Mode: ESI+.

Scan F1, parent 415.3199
415.3157 | 24 = C27H43O3+ (precursor) / 398.3095 | 15 / 397.3062 | 100 = C27H41O2+ (loss of H2O) / 301.2145 | 5 = C20H29O2+ (loss of C7H14O) / 203.1769 | 15 / 201.1602 | 5 / 191.1768 | 22 / 189.1621 | 8 = C14H21+ / 185.1177 | 15 / 181.1226 | 7 / 167.1048 | 7 / 149.1293 | 8 / 125.0939 | 11 / 109.0990 | 6
Call: Composition C27H43O3+; not identified further. Estimated probability 0.95. Observed at 10.4 min.

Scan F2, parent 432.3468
432.3447 | 100 = C27H46NO3+ (precursor) / 415.3124 | 27 / 415.2052 | 9 / 398.3136 | 15 = C27H42O2+• / 397.3061 | 87 = C27H41O2+ (loss of H2O + NH3) / 379.2982 | 28 = C27H39O+ (loss of 2 H2O + NH3) / 333.2489 | 7 / 315.2295 | 18 = C21H31O2+ (loss of C6H15NO) / 287.2366 | 7 = C20H31O+ (loss of C7H15NO2) / 287.0557 | 12 / 237.1817 | 19 / 191.1435 | 14 / 119.0853 | 7 = C9H11+ / 109.1008 | 9 = C8H13+
Call: Composition C27H46NO3+; not identified further. Estimated probability 0.92. Observed at 10.3 min.

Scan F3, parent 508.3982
297.2556 | 31 / 247.2033 | 40 = C17H27O+ / 241.1916 | 30 / 229.1927 | 100 = C17H25+ / 227.1788 | 37 = C17H23+ / 215.1789 | 48 = C16H23+ / 187.1483 | 30 = C14H19+ / 173.1323 | 30 = C13H17+ / 161.1307 | 30 / 141.0909 | 61 = C8H13O2+ / 135.1145 | 28 / 133.1010 | 34 / 121.1000 | 43 / 109.0995 | 36
Call: Likely formula C30H50O5 ([M+NH4]+, ion C30H54NO5+). Estimated probability 0.95. Observed at 10.5 min.

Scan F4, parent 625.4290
446.3744 | 7 / 445.3680 | 56 = C29H49O3+ (loss of C6H12O6) / 428.3608 | 19 = C29H48O2+• / 427.4191 | 4 / 427.3543 | 100 = C29H47O2+ (loss of C6H14O7) / 409.3425 | 25 / 400.3646 | 6 / 399.4198 | 4 = C26H55O2+ / 399.3617 | 23 = C28H47O+ / 381.3542 | 11 / 314.1815 | 3 / 313.1819 | 16 / 295.1679 | 12 = C20H23O2+ / 205.1279 | 4
Call: Likely formula C35H60O9 ([M+H]+, ion C35H61O9+). Estimated probability 0.91. Observed at 9.6 min.

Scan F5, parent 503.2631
503.2614 | 54 = C28H39O8+ (precursor) / 484.3464 | 15 / 443.2349 | 14 / 383.2187 | 14 = C24H31O4+ (loss of C4H8O4) / 355.1893 | 16 = C22H27O4+ (loss of C6H12O4) / 313.1768 | 19 = C20H25O3+ (loss of C8H14O5) / 295.1671 | 100 = C20H23O2+ / 277.1556 | 22 / 267.1730 | 50 = C19H23O+ / 265.1556 | 18 / 253.1556 | 16 / 237.1628 | 25 = C18H21+ / 225.1273 | 11 = C16H17O+ / 133.1004 | 21
Call: Composition C28H39O8+; not identified further. Class: Prenol lipids. Estimated probability 0.97. Observed at 10.9 min.

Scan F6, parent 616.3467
371.1861 | 10 / 353.1750 | 10 = C22H25O4+ / 312.1649 | 12 / 311.1639 | 100 = C20H23O3+ / 294.1562 | 6 / 293.1527 | 43 = C20H21O2+ / 283.1688 | 15 = C19H23O2+ / 275.1414 | 8 = C20H19O+ / 265.1579 | 26 = C19H21O+ / 251.1403 | 7 / 247.1479 | 11 = C19H19+ / 237.1625 | 6 = C18H21+ / 223.1111 | 7 = C16H15O+ / 151.1111 | 20 = C10H15O+
Call: Likely formula C34H46O9 ([M+NH4]+, ion C34H50NO9+). Estimated probability 0.98. Observed at 9.9 min.

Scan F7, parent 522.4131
453.3719 | 83 / 191.1784 | 90 = C14H23+ / 189.1639 | 51 = C14H21+ / 187.1471 | 49 = C14H19+ / 175.1472 | 58 = C13H19+ / 173.1325 | 43 = C13H17+ / 163.1471 | 44 = C12H19+ / 161.1318 | 81 / 149.1328 | 55 / 147.1176 | 46 / 133.0997 | 44 / 121.1003 | 100 / 109.1003 | 63 = C8H13+ / 107.0829 | 46
Call: Composition C31H56NO5+; not identified further. Estimated probability 1.00. Observed at 9.7 min.

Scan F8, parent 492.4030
492.4012 | 34 = C30H54NO4+ (precursor) / 475.3575 | 18 / 474.3934 | 20 = C30H52NO3+ (loss of H2O) / 458.3684 | 15 / 457.3681 | 100 = C30H49O3+ (loss of H2O + NH3) / 441.3719 | 18 / 439.3539 | 46 = C30H47O2+ (loss of 2 H2O + NH3) / 247.2047 | 19 = C17H27O+ / 229.1933 | 24 = C17H25+ / 203.1791 | 14 = C15H23+ / 191.1794 | 15 = C14H23+ / 163.1465 | 12 = C12H19+ / 121.1024 | 13 / 109.1014 | 12 = C8H13+
Call: Tentative composition C30H54NO4+. Estimated probability 0.56. Observed at 9.6 min.

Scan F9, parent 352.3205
352.3200 | 55 = C22H42NO2+ (precursor) / 336.2973 | 17 / 335.2938 | 100 = C22H39O2+ (loss of NH3) / 317.2824 | 10 = C22H37O+ (loss of H2O + NH3) / 251.2005 | 9 = C16H27O2+ (loss of C6H15N) / 195.1732 | 7 = C13H23O+ (loss of C9H19NO) / 161.1314 | 5 / 151.1472 | 5 = C11H19+ / 141.1275 | 13 = C9H17O+ / 137.1322 | 9 = C10H17+ / 123.1166 | 14 = C9H15+ / 109.1009 | 15 = C8H13+ / 95.0853 | 19 = C7H11+ / 81.0700 | 14 = C6H9+
Call: Composition C22H42NO2+; not identified further. Estimated probability 1.00. Observed at 9.7 min.

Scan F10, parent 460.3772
460.3839 | 6 / 444.3562 | 20 / 443.3517 | 100 = C29H47O3+ (loss of NH3) / 426.3479 | 9 / 425.3404 | 63 = C29H45O2+ (loss of H2O + NH3) / 407.3341 | 8 / 217.1985 | 5 / 203.1778 | 5 = C15H23+ / 191.1764 | 7 / 189.1638 | 11 = C14H21+ / 179.1064 | 7 = C11H15O2+ / 177.1628 | 13 = C13H21+ / 175.1493 | 5 / 109.1019 | 6
Call: Composition C29H50NO3+; not identified further. Estimated probability 1.00. Observed at 10.1 min.

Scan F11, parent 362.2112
251.0871 | 12 / 250.0850 | 100 = C16H12NO2+ (*OC(=O)C(C#N)=C(c1ccccc1)c1ccccc1) / 233.0768 | 9 / 232.0749 | 67 = C16H10NO+ (*C(=O)C(C#N)=C(c1ccccc1)c1ccccc1) / 204.0800 | 3 = C15H10N+ (*C(C#N)=C(c1ccccc1)c1ccccc1) / 157.0245 | 1 / 147.0450 | 2 / 105.0329 | 4
Call: Putatively Octocrylene (C24H27NO2, [M+H]+): O(CC(CC)CCCC)C(=O)C(C#N)=C(c1ccccc1)c1ccccc1. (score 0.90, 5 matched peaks). Observed at 10.7 min.

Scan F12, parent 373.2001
355.1891 | 13 = C22H27O4+ (loss of H2O) / 314.1809 | 13 / 313.1774 | 100 = C20H25O3+ (loss of C2H4O2) / 296.1698 | 6 / 295.1680 | 39 = C20H23O2+ (loss of C2H6O3) / 267.1722 | 5 = C19H23O+ (loss of C3H6O4) / 253.1220 | 6 = C17H17O2+ (loss of C5H12O3) / 217.1208 | 35 = C14H17O2+ (loss of C8H12O3) / 199.1115 | 11 = C14H15O+ (loss of C8H14O4) / 189.1246 | 5 / 171.1153 | 5 = C13H15+ / 149.0953 | 6 = C10H13O+ / 123.0801 | 7 = C8H11O+ / 107.0857 | 5 = C8H11+
Call: Composition C22H29O5+; not identified further. Estimated probability 1.00. Observed at 10.4 min.

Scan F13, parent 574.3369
355.1884 | 4 / 314.1827 | 13 / 313.1797 | 100 = C20H25O3+ / 296.1686 | 4 = C12H26NO7+ / 295.1690 | 34 = C20H23O2+ / 285.1832 | 4 = C19H25O2+ / 283.1692 | 4 = C19H23O2+ / 277.1577 | 6 = C20H21O+ / 267.1725 | 10 = C19H23O+ / 253.1232 | 5 / 249.1599 | 4 / 225.1270 | 5 = C16H17O+ / 211.1113 | 4 = C15H15O+ / 207.1163 | 4
Call: Likely formula C32H44O8 ([M+NH4]+, ion C32H48NO8+). Estimated probability 0.92. Observed at 9.4 min.

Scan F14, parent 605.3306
355.1911 | 22 / 313.1826 | 29 = C13H29O8+ / 295.1678 | 100 = C20H23O2+ / 293.1550 | 15 / 285.1848 | 16 = C19H25O2+ / 277.1599 | 19 / 267.1746 | 42 = C19H23O+ / 265.1566 | 31 = C19H21O+ / 253.1579 | 39 = C18H21O+ / 237.1621 | 29 = C18H21+ / 225.1257 | 16 = C16H17O+ / 211.1114 | 18 = C15H15O+ / 195.1167 | 22 = C15H15+ / 133.1011 | 23
Call: Composition C33H49O10+; not identified further. Estimated probability 0.97. Observed at 9.9 min.

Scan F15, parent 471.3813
471.3794 | 100 = C31H51O3+ (precursor) / 453.3702 | 54 = C31H49O2+ (loss of H2O) / 351.3012 | 30 = C26H39+ (loss of C5H12O3) / 325.2852 | 65 / 215.1773 | 38 = C16H23+ / 201.1626 | 42 = C15H21+ / 187.1470 | 45 = C14H19+ / 163.1471 | 76 = C12H19+ / 161.1318 | 36 / 149.1315 | 33 / 137.1313 | 36 = C10H17+ / 121.1000 | 45 / 109.0998 | 30 = C8H13+ / 95.0842 | 34 = C7H11+
Call: Composition C31H51O3+; not identified further. Estimated probability 1.00. Observed at 10.4 min.

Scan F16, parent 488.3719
472.3525 | 15 / 471.3470 | 100 = C30H47O4+ (loss of NH3) / 470.3232 | 10 / 454.3419 | 13 / 453.3365 | 84 = C30H45O3+ (loss of H2O + NH3) / 437.3422 | 18 / 436.3230 | 10 / 435.3256 | 39 = C30H43O2+ (loss of 2 H2O + NH3) / 417.3164 | 13 / 395.2954 | 10 / 361.2404 | 12 / 219.1752 | 8 / 201.1618 | 13 = C15H21+ / 109.1014 | 9 = C8H13+
Call: Likely formula C30H46O4 ([M+NH4]+, ion C30H50NO4+). Estimated probability 0.90. Observed at 9.6 min.

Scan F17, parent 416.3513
399.3220 | 31 = C27H43O2+ (loss of NH3) / 382.3137 | 16 / 381.3135 | 100 = C27H41O+ (loss of H2O + NH3) / 363.3026 | 39 = C27H39+ (loss of 2 H2O + NH3) / 315.2664 | 43 = C22H35O+ (loss of C5H11NO) / 297.2558 | 65 = C22H33+ (loss of C5H13NO2) / 203.1770 | 11 / 201.1624 | 15 = C15H21+ / 189.1628 | 21 = C14H21+ / 187.1467 | 17 = C14H19+ / 175.1471 | 22 = C13H19+ / 163.1471 | 14 = C12H19+ / 161.1313 | 17 / 149.1328 | 17
Call: Composition C27H46NO2+; not identified further. Estimated probability 1.00. Observed at 10.8 min.

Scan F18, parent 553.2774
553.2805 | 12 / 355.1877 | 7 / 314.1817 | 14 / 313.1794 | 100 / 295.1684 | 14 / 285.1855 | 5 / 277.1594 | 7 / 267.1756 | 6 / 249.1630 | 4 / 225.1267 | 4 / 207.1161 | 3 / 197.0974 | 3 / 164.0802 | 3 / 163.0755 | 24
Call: No annotation. Observed at 10.0 min.

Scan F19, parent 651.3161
381.2056 | 22 = C24H29O4+ / 311.1653 | 26 / 294.1564 | 12 / 293.1534 | 100 = C20H21O2+ / 283.1685 | 14 = C19H23O2+ / 275.1424 | 11 = C20H19O+ / 265.1580 | 43 = C19H21O+ / 263.1426 | 47 = C19H19O+ / 251.1422 | 21 = C18H19O+ / 247.1482 | 12 = C19H19+ / 235.1480 | 18 = C18H19+ / 223.1479 | 15 = C17H19+ / 173.0956 | 15 = C12H13O+ / 105.0331 | 14 = C7H5O+
Call: Composition C37H47O10+; not identified further. This ion alone may not settle the call. Estimated probability 0.91. Observed at 10.0 min.

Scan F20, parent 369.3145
369.3128 | 100 = C26H41O+ (precursor) / 351.3033 | 42 = C26H39+ (loss of H2O) / 215.1762 | 11 / 203.1772 | 14 = C15H23+ (loss of C11H18O) / 191.1787 | 43 = C14H23+ (loss of C12H18O) / 189.1628 | 24 = C14H21+ (loss of C12H20O) / 177.1602 | 12 / 163.1473 | 21 = C12H19+ / 161.1297 | 25 / 159.1158 | 11 = C12H15+ / 149.1324 | 11 / 133.1024 | 12 / 119.0830 | 15 / 95.0864 | 14
Call: Composition C26H41O+; not identified further. Estimated probability 1.00. Observed at 10.7 min.

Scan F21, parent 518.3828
483.3430 | 29 = C31H47O4+ (loss of H2O + NH3) / 465.3418 | 20 = C27H47NO5+• / 329.2473 | 20 = C22H33O2+ (loss of C9H19NO3) / 233.1535 | 28 = C15H21O2+ / 167.1056 | 22 = C10H15O2+ / 163.1130 | 18 / 149.0946 | 20 = C10H13O+ / 147.1163 | 27 = C11H15+ / 145.1006 | 17 = C11H13+ / 139.1116 | 100 = C9H15O+ / 133.0987 | 15 / 121.1006 | 17 / 109.1014 | 18 = C8H13+ / 107.0852 | 15 = C8H11+
Call: Likely formula C31H48O5 ([M+NH4]+, ion C31H52NO5+). Estimated probability 0.95. Observed at 10.0 min.

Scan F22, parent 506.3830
506.3823 | 100 = C30H52NO5+ (precursor) / 489.3587 | 23 / 471.3442 | 67 = C30H47O4+ (loss of H2O + NH3) / 455.3482 | 29 / 453.3336 | 26 = C30H45O3+ (loss of 2 H2O + NH3) / 219.1713 | 17 / 203.1797 | 20 / 201.1627 | 18 = C15H21+ / 189.1621 | 17 = C14H21+ / 187.1466 | 31 = C14H19+ / 175.1472 | 22 = C13H19+ / 149.1316 | 17 / 109.1008 | 25 = C8H13+ / 95.0853 | 21 = C7H11+
Call: Tentative composition C30H52NO5+. Estimated probability 0.83. Observed at 9.7 min.

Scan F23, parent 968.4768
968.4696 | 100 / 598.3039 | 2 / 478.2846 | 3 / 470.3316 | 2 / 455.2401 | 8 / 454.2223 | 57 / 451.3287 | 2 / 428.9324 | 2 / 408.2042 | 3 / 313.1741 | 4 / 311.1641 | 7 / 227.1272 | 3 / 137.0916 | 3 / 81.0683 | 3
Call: No confident match or formula. Observed at 9.4 min.

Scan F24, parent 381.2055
381.2055 | 21 = C24H29O4+ (precursor) / 311.1636 | 8 = C20H23O3+ (loss of C4H6O) / 294.1577 | 12 / 293.1532 | 81 = C20H21O2+ (loss of C4H8O2) / 265.1561 | 28 = C19H21O+ (loss of C5H8O3) / 264.1474 | 10 / 263.1420 | 100 = C19H19O+ (loss of C5H10O3) / 251.1434 | 19 / 248.1201 | 8 / 247.1471 | 7 = C19H19+ (loss of C5H10O4) / 235.1465 | 25 = C18H19+ (loss of C6H10O4) / 233.1302 | 8 = C18H17+ (loss of C6H12O4) / 223.1470 | 7 = C17H19+ (loss of C7H10O4) / 221.1304 | 9 = C17H17+ (loss of C7H12O4)
Call: Composition C24H29O4+; not identified further. Estimated probability 0.97. Observed at 10.0 min.

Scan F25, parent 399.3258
399.3242 | 100 = C27H43O2+ (precursor) / 382.3130 | 25 / 381.3121 | 94 = C27H41O+ (loss of H2O) / 363.3030 | 21 = C27H39+ (loss of 2 H2O) / 315.2659 | 30 = C22H35O+ (loss of C5H8O) / 297.2558 | 23 = C22H33+ (loss of C5H10O2) / 207.1723 | 16 = C14H23O+ (loss of C13H20O) / 189.1614 | 22 / 175.1474 | 17 = C13H19+ / 173.1315 | 13 = C13H17+ / 161.1308 | 22 / 133.1022 | 13 / 119.0846 | 12 = C9H11+ / 109.1013 | 13 = C8H13+
Call: Composition C27H43O2+; not identified further. Estimated probability 0.94. Observed at 10.8 min.

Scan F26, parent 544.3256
527.2972 | 6 = C31H43O7+ (loss of NH3) / 341.1750 | 7 = C21H25O4+ / 314.1825 | 12 / 313.1777 | 100 = C20H25O3+ / 295.1664 | 21 = C20H23O2+ / 285.1843 | 3 / 277.1625 | 4 / 267.1742 | 6 = C19H23O+ / 255.1372 | 2 / 253.1257 | 3 / 251.1446 | 2 / 207.1135 | 2 / 151.1105 | 5 = C10H15O+ / 88.0747 | 2
Call: Likely formula C31H42O7 ([M+NH4]+, ion C31H46NO7+). Estimated probability 0.93. Observed at 10.9 min.

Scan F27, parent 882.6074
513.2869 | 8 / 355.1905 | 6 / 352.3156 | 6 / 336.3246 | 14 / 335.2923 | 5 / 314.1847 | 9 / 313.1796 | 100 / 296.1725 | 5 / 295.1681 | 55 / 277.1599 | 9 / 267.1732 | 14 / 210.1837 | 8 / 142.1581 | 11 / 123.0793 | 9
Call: Unknown. Observed at 9.4 min.

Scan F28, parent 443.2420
355.1895 | 14 = C22H27O4+ (loss of C4H8O2) / 313.1754 | 13 / 296.1690 | 14 / 295.1671 | 100 = C20H23O2+ (loss of C6H12O4) / 285.1833 | 13 = C19H25O2+ (loss of C7H10O4) / 277.1557 | 15 = C20H21O+ (loss of C6H14O5) / 267.1707 | 53 / 265.1572 | 24 = C19H21O+ (loss of C7H14O5) / 253.1567 | 29 = C18H21O+ (loss of C8H14O5) / 249.1627 | 23 = C19H21+ (loss of C7H14O6) / 237.1595 | 23 / 225.1264 | 12 = C16H17O+ / 195.1131 | 22 / 133.1000 | 48
Call: Composition C26H35O6+; not identified further. Possibly formed in the source. Estimated probability 0.91. Observed at 10.9 min.

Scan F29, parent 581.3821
292.1959 | 1 / 291.1931 | 12 = C18H27O3+ / 180.0720 | 6 / 179.0688 | 100 = C10H11O3+ / 162.0623 | 3 / 161.0590 | 45 = C10H9O2+ / 133.0636 | 2
Call: Composition C36H53O6+; not identified further. Estimated probability 1.00. Observed at 10.3 min.
Candidates for C18H26O3 [2M+H]+, with the chance of each: Octinoxate, CCCCC(CC)COC(=O)C=Cc1ccc(OC)cc1: 0.30 | octyl 3-(4-methoxyphenyl)prop-2-enoate, CCCCCCCCOC(=O)C=Cc1ccc(OC)cc1: 0.17 | octan-2-yl (E)-3-(4-methoxyphenyl)prop-2-enoate, CCCCCCC(C)OC(=O)C=Cc1ccc(OC)cc1: 0.03 | octan-3-yl 3-(4-methoxyphenyl)prop-2-enoate, CCCCCC(CC)OC(=O)C=Cc1ccc(OC)cc1: 0.03 | none of these: 0.47

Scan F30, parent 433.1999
433.1991 | 100 = C27H29O5+ (precursor) / 312.1647 | 11 / 311.1624 | 51 = C20H23O3+ (loss of C7H6O2) / 293.1510 | 22 = C20H21O2+ (loss of C7H8O3) / 283.1666 | 8 = C19H23O2+ (loss of C8H6O3) / 275.1414 | 6 = C20H19O+ (loss of C7H10O4) / 265.1531 | 9 / 251.1455 | 5 / 247.1476 | 7 = C19H19+ (loss of C8H10O5) / 233.1318 | 5 = C18H17+ / 195.1145 | 3 / 171.0792 | 3 = C12H11O+ / 135.0790 | 4 = C9H11O+ / 105.0332 | 14 = C7H5O+
Call: Composition C27H29O5+; not identified further. Estimated probability 0.95. Observed at 10.6 min.

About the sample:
Source: Euphorbia myrsinites
Mass spectrometer: Maxis II q-TOF
Preparation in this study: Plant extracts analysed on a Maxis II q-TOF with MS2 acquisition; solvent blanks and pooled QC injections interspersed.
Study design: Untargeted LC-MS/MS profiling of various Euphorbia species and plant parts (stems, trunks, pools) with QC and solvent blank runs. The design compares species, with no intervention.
Data set: Various plant parts
Tags: Euphorbia, LC-MS
MassIVE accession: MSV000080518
